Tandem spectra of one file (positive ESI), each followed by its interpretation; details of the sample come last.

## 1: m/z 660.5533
203.1800 (4, C15H23+), 269.2240 (9), 287.2365 (14), 337.2744 (4, C21H37O3+), 339.2881 (100), 361.2718 (15, C21H38NaO3+), 625.5145 (62), 643.5249 (50, C39H72NaO5+ loss of NH3), 660.5505 (70, precursor)
ID: Formula C39H75NO5 ([M+Na]+), rings plus double bonds: 3. No structure assigned. RT = 7.7 min

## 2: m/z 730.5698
294.3166 (2, C20H40N+), 307.2960 (2), 339.2879 (52, C21H39O3+), 392.2907 (24, C20H43NO4P+), 462.3019 (3), 589.5527 (16, C39H73O3+), 712.5624 (2, C41H79NO6P+ loss of H2O), 730.5645 (100)
ID: Level 3: C41H80NO7P | [M+H]+ | PE O-36:2 or isomer. Only the total of carbons and double bonds is known. RT = 7.8 min

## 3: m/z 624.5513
325.2756 (11, C20H37O3+), 327.2896 (21, C20H39O3+), 337.2738 (14, C21H37O3+), 339.2875 (16), 589.5165 (100, C38H69O4+ loss of H2O + NH3), 624.5530 (30, precursor)
ID: diacylglycerol; DG 35:2; C38H70O5; [M+NH4]+. RT = 7.9 min

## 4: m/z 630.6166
252.2657 (4), 262.2515 (2), 264.2680 (30, C18H34N+), 282.2833 (5), 612.6014 (11), 630.6155 (100, precursor)
ID: Level 4: C42H80NO2+. RT = 8.6 min

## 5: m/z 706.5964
59.0627 (5), 184.0772 (3), 243.2132 (2), 337.2719 (3), 367.3274 (3), 385.3477 (9, C27H45O+), 409.3286 (4), 409.3409 (3), 411.3391 (3), 411.3530 (3), 433.3266 (10), 435.3375 (2, C26H45NO4+•), 461.3658 (7, C29H49O4+), 519.4371 (3), 547.4712 (13, C35H63O4+), 573.4670 (4), 573.4890 (6, C37H65O4+), 601.5109 (8, C38H67NO4+•), 671.5631 (8, C43H75O5+ loss of H2O + NH3), 688.6380 (4), 689.5673 (3), 706.5939 (100, precursor)
ID: Level 4: C43H80NO6+. RT = 8.8 min

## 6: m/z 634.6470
266.2838 (22, C18H36N+), 284.2950 (3, C18H38NO+), 368.3878 (9, C24H50NO+), 616.6363 (27, C42H82NO+ loss of H2O), 634.6484 (100, precursor)
ID: Composition C42H84NO2+; not identified further. RT = 9.1 min.
Candidates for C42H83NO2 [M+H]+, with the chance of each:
  N-[(E,2S,3R)-3-hydroxyoctadec-4-en-2-yl]tetracosanamide, CCCCCCCCCCCCCC=CC(O)C(C)NC(=O)CCCCCCCCCCCCCCCCCCCCCCC 0.30
  none of these 0.70

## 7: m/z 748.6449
184.0734 (2), 236.2357 (2), 449.3642 (4, C28H49O4+), 451.3757 (14), 453.3899 (5), 475.3752 (7), 475.3931 (2), 479.3940 (2), 489.3958 (4, C31H53O4+), 503.4082 (4, C32H55O4+), 535.4658 (2), 547.4720 (10, C35H63O4+), 559.4381 (3), 561.4720 (4), 573.4801 (2), 575.4954 (20, C36H65NO4+•), 589.5142 (11), 640.6216 (2, C40H82NO4+), 680.6222 (2, C42H82NO5+ loss of C4H4O), 730.6931 (4), 731.6114 (4), 748.6355 (100)
ID: Precursor ion composition C46H86NO6+; no structure assigned. RT = 9.3 min

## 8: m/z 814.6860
184.0728 (2, C9H12O4+•), 259.2050 (1, C18H27O+), 261.2213 (1, C18H29O+), 493.4221 (5), 515.4065 (3), 517.4225 (10), 519.4384 (12, C33H59O4+), 521.4528 (14), 541.4209 (4), 543.4368 (5), 545.4575 (2, C35H61O4+), 547.4697 (1, C35H63O4+), 569.4537 (4), 571.4694 (4, C37H63O4+), 573.4871 (3, C37H65O4+), 575.5021 (2, C37H67O4+), 597.4855 (9, C39H65O4+), 599.4995 (6), 601.5179 (2, C39H69O4+), 779.6516 (2, C51H87O5+ loss of H2O + NH3), 797.6562 (13), 814.6859 (100, precursor)
ID: Formula only (level 4): ion C51H92NO6+; adduct uncertain. RT = 9.6 min

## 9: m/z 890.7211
279.2320 (3), 569.4551 (6, C37H61O4+), 571.4703 (6, C37H63O4+), 575.5019 (9, C37H67O4+), 577.5179 (77, C37H69O4+), 589.4807 (7, C37H65O5+), 591.4964 (94, C37H67O5+), 593.5117 (12, C37H69O5+), 595.4690 (5), 597.4879 (4), 603.5333 (24, C39H71O4+), 617.5119 (100, C39H69O5+), 873.7484 (36)
ID: Tentative composition C57H96NO6+. RT = 9.6 min

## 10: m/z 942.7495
201.1637 (1, C15H21+), 203.1791 (1, C15H23+), 267.2107 (1), 269.2256 (1, C20H29+), 285.2209 (1, C20H29O+), 287.2364 (1, C20H31O+), 335.2579 (1), 337.2715 (3), 597.4832 (5), 621.4839 (18), 623.4989 (15), 645.4828 (3), 647.4995 (2), 925.7161 (6), 939.7197 (1), 942.7476 (100, precursor)
ID: Level 4: C61H100NO6+. RT = 9.8 min

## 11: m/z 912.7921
264.2688 (4, C18H34N+), 544.5066 (1), 565.5190 (4, C36H69O4+), 575.5018 (4, C37H67O4+), 577.5179 (4, C37H69O4+), 591.5323 (18, C38H71O4+), 599.5051 (1, C39H67O4+), 601.5171 (4, C39H69O4+), 608.8536 (1), 610.8701 (2), 611.8762 (1), 613.5156 (4), 614.6187 (5), 615.5311 (2), 625.5111 (4, C40H67NO4+•), 630.6136 (5, C46H78+•), 632.6296 (19, C46H80+•), 639.5330 (2, C42H71O4+), 830.7325 (3, C53H98O6+•), 894.8566 (14), 895.7693 (5), 912.7926 (100, precursor)
ID: The ion is best explained as C58H106NO6+. RT = 10.6 min

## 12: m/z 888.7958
264.2657 (1), 265.2505 (1), 339.2893 (1), 565.5136 (1), 575.5021 (5, C37H67O4+), 577.5108 (6, C36H67NO4+•), 587.4996 (2), 589.5157 (30), 591.5314 (27), 601.5155 (23), 603.5261 (10, C38H69NO4+•), 605.5394 (1), 615.5294 (6), 870.8552 (8), 871.7643 (4), 888.7979 (100, precursor)
ID: Precursor ion composition C56H106NO6+; no structure assigned. RT = 10.6 min

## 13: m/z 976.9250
521.4554 (1), 549.4831 (2), 551.4980 (1), 563.5026 (2, C36H67O4+), 577.5158 (15), 591.5338 (2, C38H71O4+), 605.5406 (3, C38H71NO4+•), 663.6146 (1), 675.6234 (5), 677.6386 (20), 689.6396 (3), 691.6662 (2), 703.6548 (24), 705.6675 (6), 717.6824 (1), 731.7018 (1), 733.7141 (1), 782.5610 (3), 976.9195 (100, precursor)
ID: Level 4: C62H122NO6+. RT = 11.8 min

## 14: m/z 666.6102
369.3500 (100, C27H45+), 631.4182 (4), 666.6177 (32, precursor)
ID: Likely formula C45H76O2 ([M+NH4]+, ion C45H80NO2+). Class: Steroids and steroid derivatives. RT = 15.7 min

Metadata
Sample origin: Homo sapiens
Treatment: aromatase inhibitor therapy
Clinical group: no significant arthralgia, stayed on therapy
Material: serum
Method: positive mode
Time: 3 months
Data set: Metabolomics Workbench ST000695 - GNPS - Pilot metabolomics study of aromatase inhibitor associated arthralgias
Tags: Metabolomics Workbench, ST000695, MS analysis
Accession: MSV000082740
